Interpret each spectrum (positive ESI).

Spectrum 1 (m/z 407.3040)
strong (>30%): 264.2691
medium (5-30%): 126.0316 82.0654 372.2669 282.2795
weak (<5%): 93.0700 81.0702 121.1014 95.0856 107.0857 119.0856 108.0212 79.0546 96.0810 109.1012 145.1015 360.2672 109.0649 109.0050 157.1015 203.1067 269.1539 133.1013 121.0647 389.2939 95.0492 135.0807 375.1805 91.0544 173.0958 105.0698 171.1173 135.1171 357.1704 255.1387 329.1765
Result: Best ion formula, uncertain: C20H44N2O4P+. Another ion of the same compound would help confirm this. Retention time: 9.0 min.
Peak formulas, by exact mass: 82.0654 = C5H8N+ | 93.0700 = C7H9+ | 126.0316 = C2H9NO3P+ | 264.2691 = C18H34N+ (loss of C2H10NO4P) | 282.2795 = C18H36NO+ (loss of C2H8NO3P) | 372.2669 = C20H39NO3P+ (loss of H2O + NH3)

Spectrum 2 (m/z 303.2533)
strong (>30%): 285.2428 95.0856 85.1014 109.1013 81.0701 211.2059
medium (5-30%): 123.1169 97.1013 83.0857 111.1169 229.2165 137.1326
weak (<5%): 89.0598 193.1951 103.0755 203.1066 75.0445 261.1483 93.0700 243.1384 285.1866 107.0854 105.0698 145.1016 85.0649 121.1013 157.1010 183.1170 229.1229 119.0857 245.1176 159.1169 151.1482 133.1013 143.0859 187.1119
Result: C17H34O4, [M+H]+: MG 14:0 or an isomer (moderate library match). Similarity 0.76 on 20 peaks. Retention time: 9.7 min.
Peak formulas, by exact mass: 75.0445 = C3H7O2+ | 81.0701 = C6H9+ | 83.0857 = C6H11+ | 85.0649 = C5H9O+ | 85.1014 = C6H13+ | 95.0856 = C7H11+ | 97.1013 = C7H13+ | 103.0755 = C5H11O2+ | 109.1013 = C8H13+ (loss of C9H22O4) | 111.1169 = C8H15+ (loss of C9H20O4) | 123.1169 = C9H15+ (loss of C8H20O4) | 137.1326 = C10H17+ (loss of C7H18O4) | 151.1482 = C11H19+ (loss of C6H16O4) | 193.1951 = C14H25+ (loss of C3H10O4) | 211.2059 = C14H27O+ (loss of C3H8O3) | 229.2165 = C14H29O2+ (loss of C3H6O2) | 285.2428 = C17H33O3+ (loss of H2O)

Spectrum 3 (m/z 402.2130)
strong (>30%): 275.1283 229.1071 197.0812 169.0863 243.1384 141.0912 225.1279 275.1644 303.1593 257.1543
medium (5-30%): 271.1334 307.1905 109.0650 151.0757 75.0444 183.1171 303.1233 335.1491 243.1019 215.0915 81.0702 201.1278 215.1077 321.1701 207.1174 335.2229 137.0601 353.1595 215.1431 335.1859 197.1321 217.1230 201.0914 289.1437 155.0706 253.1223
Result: Likely formula C19H28O8 ([M+NH4]+, ion C19H32NO8+). Retention time: 9.3 min.
Peak formulas, by exact mass: 75.0444 = C3H7O2+ | 81.0702 = C6H9+ | 109.0650 = C7H9O+ | 137.0601 = C8H9O2+ | 141.0912 = C8H13O2+ | 151.0757 = C9H11O2+ | 155.0706 = C8H11O3+ | 169.0863 = C9H13O3+ | 183.1171 = C14H15+ | 197.0812 = C10H13O4+ | 197.1321 = C15H17+ | 201.0914 = C13H13O2+ | 201.1278 = C14H17O+ | 207.1174 = C16H15+ (loss of C3H17NO8) | 215.0915 = C10H15O5+ (loss of C9H17NO3) | 215.1077 = C14H15O2+ (loss of C5H17NO6) | 215.1431 = C15H19O+ (loss of C4H13NO7) | 217.1230 = C14H17O2+ (loss of C5H15NO6) | 225.1279 = C16H17O+ (loss of C3H15NO7) | 229.1071 = C11H17O5+ (loss of C8H15NO3) | 243.1384 = C16H19O2+ (loss of C3H13NO6) | 253.1223 = C17H17O2+ (loss of C2H15NO6) | 257.1543 = C17H21O2+ (loss of C2H11NO6) | 271.1334 = C17H19O3+ (loss of C2H13NO5) | 275.1283 = C16H19O4+ (loss of C3H13NO4) | 275.1644 = C17H23O3+ (loss of C2H9NO5) | 289.1437 = C17H21O4+ (loss of C2H11NO4) | 303.1233 = C17H19O5+ (loss of C2H13NO3) | 303.1593 = C18H23O4+ (loss of CH9NO4) | 307.1905 = C18H27O4+ (loss of CH5NO4) | 321.1701 = C18H25O5+ (loss of CH7NO3) | 335.1491 = C18H23O6+ (loss of CH9NO2) | 353.1595 = C18H25O7+ (loss of CH7NO)

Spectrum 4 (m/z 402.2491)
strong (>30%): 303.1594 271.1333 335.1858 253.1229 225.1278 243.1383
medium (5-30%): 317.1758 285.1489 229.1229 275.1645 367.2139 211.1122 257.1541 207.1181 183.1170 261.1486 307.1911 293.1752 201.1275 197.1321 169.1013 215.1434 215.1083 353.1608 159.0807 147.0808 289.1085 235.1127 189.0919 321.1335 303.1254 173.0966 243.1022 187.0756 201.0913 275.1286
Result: Likely formula C20H32O7 ([M+NH4]+, ion C20H36NO7+). Retention time: 8.7 min.
Peak formulas, by exact mass: 147.0808 = C10H11O+ | 159.0807 = C11H11O+ | 169.1013 = C13H13+ | 173.0966 = C12H13O+ | 183.1170 = C14H15+ | 187.0756 = C12H11O2+ | 189.0919 = C12H13O2+ | 197.1321 = C15H17+ | 201.0913 = C13H13O2+ | 201.1275 = C14H17O+ | 207.1181 = C16H15+ (loss of C4H21NO7) | 211.1122 = C15H15O+ (loss of C5H21NO6) | 215.1434 = C15H19O+ (loss of C5H17NO6) | 257.1541 = C17H21O2+ (loss of C3H15NO5) | 271.1333 = C17H19O3+ (loss of C3H17NO4) | 275.1645 = C17H23O3+ (loss of C3H13NO4) | 285.1489 = C18H21O3+ (loss of C2H15NO4) | 293.1752 = C17H25O4+ (loss of C3H11NO3) | 303.1594 = C18H23O4+ (loss of C2H13NO3) | 307.1911 = C18H27O4+ (loss of C2H9NO3) | 317.1758 = C19H25O4+ (loss of CH11NO3) | 335.1858 = C19H27O5+ (loss of CH9NO2)

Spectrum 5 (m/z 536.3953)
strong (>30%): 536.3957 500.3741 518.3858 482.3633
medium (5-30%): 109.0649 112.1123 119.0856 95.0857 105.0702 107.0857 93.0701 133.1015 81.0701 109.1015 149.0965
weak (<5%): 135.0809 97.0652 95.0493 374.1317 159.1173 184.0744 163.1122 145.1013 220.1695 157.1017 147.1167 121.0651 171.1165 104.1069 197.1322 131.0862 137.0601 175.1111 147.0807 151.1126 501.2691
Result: Likely formula C31H53NO6 ([M+H]+, ion C31H54NO6+). Retention time: 9.7 min.
Peak formulas, by exact mass: 81.0701 = C6H9+ | 93.0701 = C7H9+ | 95.0493 = C6H7O+ | 95.0857 = C7H11+ | 97.0652 = C6H9O+ | 105.0702 = C8H9+ | 107.0857 = C8H11+ | 109.0649 = C7H9O+ | 109.1015 = C8H13+ | 112.1123 = C7H14N+ | 119.0856 = C9H11+ | 133.1015 = C10H13+ | 135.0809 = C9H11O+ | 145.1013 = C11H13+ | 149.0965 = C10H13O+ | 157.1017 = C12H13+ | 159.1173 = C12H15+ | 163.1122 = C11H15O+ | 220.1695 = C14H22NO+ | 482.3633 = C31H48NO3+ (loss of 3 H2O) | 500.3741 = C31H50NO4+ (loss of 2 H2O) | 518.3858 = C31H52NO5+ (loss of H2O) | 536.3957 = C31H54NO6+ precursor

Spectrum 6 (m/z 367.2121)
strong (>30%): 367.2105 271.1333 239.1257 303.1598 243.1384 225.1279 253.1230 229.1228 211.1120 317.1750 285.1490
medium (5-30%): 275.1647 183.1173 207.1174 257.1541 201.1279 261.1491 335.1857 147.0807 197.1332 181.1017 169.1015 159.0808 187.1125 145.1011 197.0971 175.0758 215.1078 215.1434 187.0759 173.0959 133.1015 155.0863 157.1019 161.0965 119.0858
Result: Likely formula C20H30O6 ([M+H]+, ion C20H31O6+). Retention time: 8.8 min.
Peak formulas, by exact mass: 119.0858 = C9H11+ | 133.1015 = C10H13+ | 145.1011 = C11H13+ | 147.0807 = C10H11O+ | 155.0863 = C12H11+ | 157.1019 = C12H13+ | 159.0808 = C11H11O+ | 161.0965 = C11H13O+ | 169.1015 = C13H13+ (loss of C7H18O6) | 173.0959 = C12H13O+ (loss of C8H18O5) | 175.0758 = C11H11O2+ (loss of C9H20O4) | 181.1017 = C14H13+ (loss of C6H18O6) | 183.1173 = C14H15+ (loss of C6H16O6) | 187.0759 = C12H11O2+ (loss of C8H20O4) | 187.1125 = C13H15O+ (loss of C7H16O5) | 197.0971 = C14H13O+ (loss of C6H18O5) | 197.1332 = C15H17+ (loss of C5H14O6) | 201.1279 = C14H17O+ (loss of C6H14O5) | 215.1434 = C15H19O+ (loss of C5H12O5) | 253.1230 = C17H17O2+ (loss of C3H14O4) | 257.1541 = C17H21O2+ (loss of C3H10O4) | 261.1491 = C16H21O3+ (loss of C4H10O3) | 271.1333 = C17H19O3+ (loss of C3H12O3) | 275.1647 = C17H23O3+ (loss of C3H8O3) | 285.1490 = C18H21O3+ (loss of C2H10O3) | 303.1598 = C18H23O4+ (loss of C2H8O2) | 317.1750 = C19H25O4+ (loss of CH6O2) | 335.1857 = C19H27O5+ (loss of CH4O) | 367.2105 = C20H31O6+ precursor

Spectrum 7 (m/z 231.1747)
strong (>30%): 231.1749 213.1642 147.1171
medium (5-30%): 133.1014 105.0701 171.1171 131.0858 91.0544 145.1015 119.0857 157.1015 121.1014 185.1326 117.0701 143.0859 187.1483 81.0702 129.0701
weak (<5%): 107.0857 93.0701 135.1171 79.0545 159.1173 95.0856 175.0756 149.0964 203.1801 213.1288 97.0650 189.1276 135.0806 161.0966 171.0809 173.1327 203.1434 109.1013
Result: The ion is C16H23O+. Retention time: 9.3 min.
Peak formulas, by exact mass: 79.0545 = C6H7+ (loss of C10H16O) | 81.0702 = C6H9+ (loss of C10H14O) | 91.0544 = C7H7+ (loss of C9H16O) | 93.0701 = C7H9+ (loss of C9H14O) | 95.0856 = C7H11+ (loss of C9H12O) | 97.0650 = C6H9O+ (loss of C10H14) | 105.0701 = C8H9+ (loss of C8H14O) | 107.0857 = C8H11+ (loss of C8H12O) | 117.0701 = C9H9+ (loss of C7H14O) | 119.0857 = C9H11+ (loss of C7H12O) | 121.1014 = C9H13+ (loss of C7H10O) | 129.0701 = C10H9+ (loss of C6H14O) | 131.0858 = C10H11+ (loss of C6H12O) | 133.1014 = C10H13+ (loss of C6H10O) | 135.0806 = C9H11O+ (loss of C7H12) | 135.1171 = C10H15+ (loss of C6H8O) | 143.0859 = C11H11+ (loss of C5H12O) | 145.1015 = C11H13+ (loss of C5H10O) | 147.1171 = C11H15+ (loss of C5H8O) | 149.0964 = C10H13O+ (loss of C6H10) | 157.1015 = C12H13+ (loss of C4H10O) | 159.1173 = C12H15+ (loss of C4H8O) | 161.0966 = C11H13O+ (loss of C5H10) | 171.1171 = C13H15+ (loss of C3H8O) | 173.1327 = C13H17+ (loss of C3H6O) | 185.1326 = C14H17+ (loss of C2H6O) | 187.1483 = C14H19+ (loss of C2H4O) | 189.1276 = C13H17O+ (loss of C3H6) | 203.1434 = C14H19O+ (loss of C2H4) | 203.1801 = C15H23+ (loss of CO) | 213.1642 = C16H21+ (loss of H2O) | 231.1749 = C16H23O+ precursor

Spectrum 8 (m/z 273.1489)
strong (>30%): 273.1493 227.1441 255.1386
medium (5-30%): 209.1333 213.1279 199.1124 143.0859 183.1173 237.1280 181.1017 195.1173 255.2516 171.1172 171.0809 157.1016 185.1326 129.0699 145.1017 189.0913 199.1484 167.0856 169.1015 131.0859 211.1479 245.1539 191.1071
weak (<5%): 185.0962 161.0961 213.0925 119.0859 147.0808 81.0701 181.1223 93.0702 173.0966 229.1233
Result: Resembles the [M+H-2H2O]+ spectrum of a known compound (C=C1C(=O)OC2C1CCC(C)C(CCC(=O)O)C2(C)O, m/z 247.1329); the precursor differs by +C2H2. Ion formula C17H21O3+. The formula is firmer than the structure. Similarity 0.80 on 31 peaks. Retention time: 9.2 min.
Peak formulas, by exact mass: 81.0701 = C6H9+ (loss of C11H12O3) | 93.0702 = C7H9+ (loss of C10H12O3) | 119.0859 = C9H11+ (loss of C8H10O3) | 129.0699 = C10H9+ (loss of C7H12O3) | 131.0859 = C10H11+ (loss of C7H10O3) | 143.0859 = C11H11+ (loss of C6H10O3) | 145.1017 = C11H13+ (loss of C6H8O3) | 147.0808 = C10H11O+ (loss of C7H10O2) | 157.1016 = C12H13+ (loss of C5H8O3) | 167.0856 = C13H11+ (loss of C4H10O3) | 169.1015 = C13H13+ (loss of C4H8O3) | 171.0809 = C12H11O+ (loss of C5H10O2) | 171.1172 = C13H15+ (loss of C4H6O3) | 173.0966 = C12H13O+ (loss of C5H8O2) | 181.1017 = C14H13+ (loss of C3H8O3) | 183.1173 = C14H15+ (loss of C3H6O3) | 185.0962 = C13H13O+ (loss of C4H8O2) | 185.1326 = C14H17+ (loss of C3H4O3) | 189.0913 = C12H13O2+ (loss of C5H8O) | 195.1173 = C15H15+ (loss of C2H6O3) | 199.1124 = C14H15O+ (loss of C3H6O2) | 199.1484 = C15H19+ (loss of C2H2O3) | 209.1333 = C16H17+ (loss of CH2O2 + H2O) | 213.1279 = C15H17O+ (loss of C2H4O2) | 227.1441 = C16H19O+ (loss of CH2O2) | 229.1233 = C15H17O2+ (loss of C2H4O) | 237.1280 = C17H17O+ (loss of 2 H2O) | 245.1539 = C16H21O2+ (loss of CO) | 255.1386 = C17H19O2+ (loss of H2O) | 273.1493 = C17H21O3+ precursor

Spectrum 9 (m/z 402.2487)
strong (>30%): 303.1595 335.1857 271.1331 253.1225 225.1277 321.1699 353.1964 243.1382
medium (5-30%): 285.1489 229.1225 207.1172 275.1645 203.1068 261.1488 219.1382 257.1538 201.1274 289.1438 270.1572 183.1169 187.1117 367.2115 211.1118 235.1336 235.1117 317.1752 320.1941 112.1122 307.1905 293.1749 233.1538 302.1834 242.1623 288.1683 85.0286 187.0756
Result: Likely formula C20H32O7 ([M+NH4]+, ion C20H36NO7+). Retention time: 9.6 min.
Peak formulas, by exact mass: 85.0286 = C4H5O2+ | 183.1169 = C14H15+ | 187.0756 = C12H11O2+ | 187.1117 = C13H15O+ | 201.1274 = C14H17O+ | 203.1068 = C13H15O2+ (loss of C7H21NO5) | 207.1172 = C16H15+ (loss of C4H21NO7) | 211.1118 = C15H15O+ (loss of C5H21NO6) | 219.1382 = C14H19O2+ (loss of C6H17NO5) | 257.1538 = C17H21O2+ (loss of C3H15NO5) | 271.1331 = C17H19O3+ (loss of C3H17NO4) | 275.1645 = C17H23O3+ (loss of C3H13NO4) | 285.1489 = C18H21O3+ (loss of C2H15NO4) | 289.1438 = C17H21O4+ (loss of C3H15NO3) | 293.1749 = C17H25O4+ (loss of C3H11NO3) | 303.1595 = C18H23O4+ (loss of C2H13NO3) | 307.1905 = C18H27O4+ (loss of C2H9NO3) | 317.1752 = C19H25O4+ (loss of CH11NO3) | 321.1699 = C18H25O5+ (loss of C2H11NO2) | 335.1857 = C19H27O5+ (loss of CH9NO2) | 353.1964 = C19H29O6+ (loss of CH7NO) | 367.2115 = C20H31O6+ (loss of H2O + NH3)

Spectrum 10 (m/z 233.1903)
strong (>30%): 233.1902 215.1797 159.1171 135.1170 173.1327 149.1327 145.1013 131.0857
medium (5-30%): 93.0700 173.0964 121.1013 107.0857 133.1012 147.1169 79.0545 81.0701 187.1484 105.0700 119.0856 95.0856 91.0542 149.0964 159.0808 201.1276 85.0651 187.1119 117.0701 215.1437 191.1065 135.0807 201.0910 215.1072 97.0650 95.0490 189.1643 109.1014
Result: The ion is C16H25O+. Retention time: 9.7 min.
Peak formulas, by exact mass: 79.0545 = C6H7+ (loss of C10H18O) | 81.0701 = C6H9+ (loss of C10H16O) | 85.0651 = C5H9O+ (loss of C11H16) | 91.0542 = C7H7+ (loss of C9H18O) | 93.0700 = C7H9+ (loss of C9H16O) | 95.0490 = C6H7O+ (loss of C10H18) | 95.0856 = C7H11+ (loss of C9H14O) | 97.0650 = C6H9O+ (loss of C10H16) | 105.0700 = C8H9+ (loss of C8H16O) | 107.0857 = C8H11+ (loss of C8H14O) | 109.1014 = C8H13+ (loss of C8H12O) | 117.0701 = C9H9+ (loss of C7H16O) | 119.0856 = C9H11+ (loss of C7H14O) | 121.1013 = C9H13+ (loss of C7H12O) | 131.0857 = C10H11+ (loss of C6H14O) | 133.1012 = C10H13+ (loss of C6H12O) | 135.0807 = C9H11O+ (loss of C7H14) | 135.1170 = C10H15+ (loss of C6H10O) | 145.1013 = C11H13+ (loss of C5H12O) | 147.1169 = C11H15+ (loss of C5H10O) | 149.0964 = C10H13O+ (loss of C6H12) | 149.1327 = C11H17+ (loss of C5H8O) | 159.1171 = C12H15+ (loss of C4H10O) | 173.1327 = C13H17+ (loss of C3H8O) | 187.1484 = C14H19+ (loss of C2H6O) | 189.1643 = C14H21+ (loss of C2H4O) | 215.1797 = C16H23+ (loss of H2O) | 233.1902 = C16H25O+ precursor

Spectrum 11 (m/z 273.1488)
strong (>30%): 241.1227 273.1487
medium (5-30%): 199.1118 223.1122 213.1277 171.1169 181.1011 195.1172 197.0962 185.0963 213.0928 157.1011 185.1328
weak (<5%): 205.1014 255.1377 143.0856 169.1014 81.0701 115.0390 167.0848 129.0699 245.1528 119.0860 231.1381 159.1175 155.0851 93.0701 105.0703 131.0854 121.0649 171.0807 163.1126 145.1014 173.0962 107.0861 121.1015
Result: The ion is C17H21O3+. Retention time: 8.6 min.
Peak formulas, by exact mass: 81.0701 = C6H9+ (loss of C11H12O3) | 143.0856 = C11H11+ (loss of C6H10O3) | 157.1011 = C12H13+ (loss of C5H8O3) | 169.1014 = C13H13+ (loss of C4H8O3) | 171.1169 = C13H15+ (loss of C4H6O3) | 181.1011 = C14H13+ (loss of C3H8O3) | 185.0963 = C13H13O+ (loss of C4H8O2) | 185.1328 = C14H17+ (loss of C3H4O3) | 195.1172 = C15H15+ (loss of C2H6O3) | 197.0962 = C14H13O+ (loss of C3H8O2) | 199.1118 = C14H15O+ (loss of C3H6O2) | 205.1014 = C16H13+ (loss of CH8O3) | 213.1277 = C15H17O+ (loss of C2H4O2) | 223.1122 = C16H15O+ (loss of CH6O2) | 241.1227 = C16H17O2+ (loss of CH4O) | 255.1377 = C17H19O2+ (loss of H2O) | 273.1487 = C17H21O3+ precursor

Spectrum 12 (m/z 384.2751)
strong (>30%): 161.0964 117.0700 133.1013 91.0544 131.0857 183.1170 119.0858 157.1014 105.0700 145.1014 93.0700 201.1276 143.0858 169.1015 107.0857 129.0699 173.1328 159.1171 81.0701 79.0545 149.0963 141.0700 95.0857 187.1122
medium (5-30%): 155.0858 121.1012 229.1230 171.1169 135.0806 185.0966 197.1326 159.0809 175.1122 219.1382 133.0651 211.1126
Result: The ion is C21H38NO5+. Retention time: 9.0 min.
Peak formulas, by exact mass: 79.0545 = C6H7+ | 81.0701 = C6H9+ | 91.0544 = C7H7+ | 93.0700 = C7H9+ | 95.0857 = C7H11+ | 105.0700 = C8H9+ | 107.0857 = C8H11+ | 117.0700 = C9H9+ | 119.0858 = C9H11+ | 121.1012 = C9H13+ | 129.0699 = C10H9+ | 131.0857 = C10H11+ | 133.0651 = C9H9O+ | 133.1013 = C10H13+ | 135.0806 = C9H11O+ | 141.0700 = C11H9+ | 143.0858 = C11H11+ | 145.1014 = C11H13+ | 149.0963 = C10H13O+ | 155.0858 = C12H11+ | 157.1014 = C12H13+ | 159.0809 = C11H11O+ | 159.1171 = C12H15+ | 161.0964 = C11H13O+ | 169.1015 = C13H13+ | 171.1169 = C13H15+ | 173.1328 = C13H17+ | 175.1122 = C12H15O+ | 183.1170 = C14H15+ | 185.0966 = C13H13O+ (loss of C8H25NO4) | 187.1122 = C13H15O+ (loss of C8H23NO4) | 197.1326 = C15H17+ (loss of C6H21NO5) | 201.1276 = C14H17O+ (loss of C7H21NO4) | 211.1126 = C15H15O+ (loss of C6H23NO4)

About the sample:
Source given for the study: environmental samples
Acquired on: Q Exactive
Preparation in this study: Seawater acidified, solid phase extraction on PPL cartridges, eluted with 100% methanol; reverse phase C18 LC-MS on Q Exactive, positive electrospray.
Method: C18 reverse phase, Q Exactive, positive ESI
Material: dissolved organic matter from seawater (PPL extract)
Extract: solid phase extraction (PPL), methanol
Project: Lab ETNP 2017 and 2018
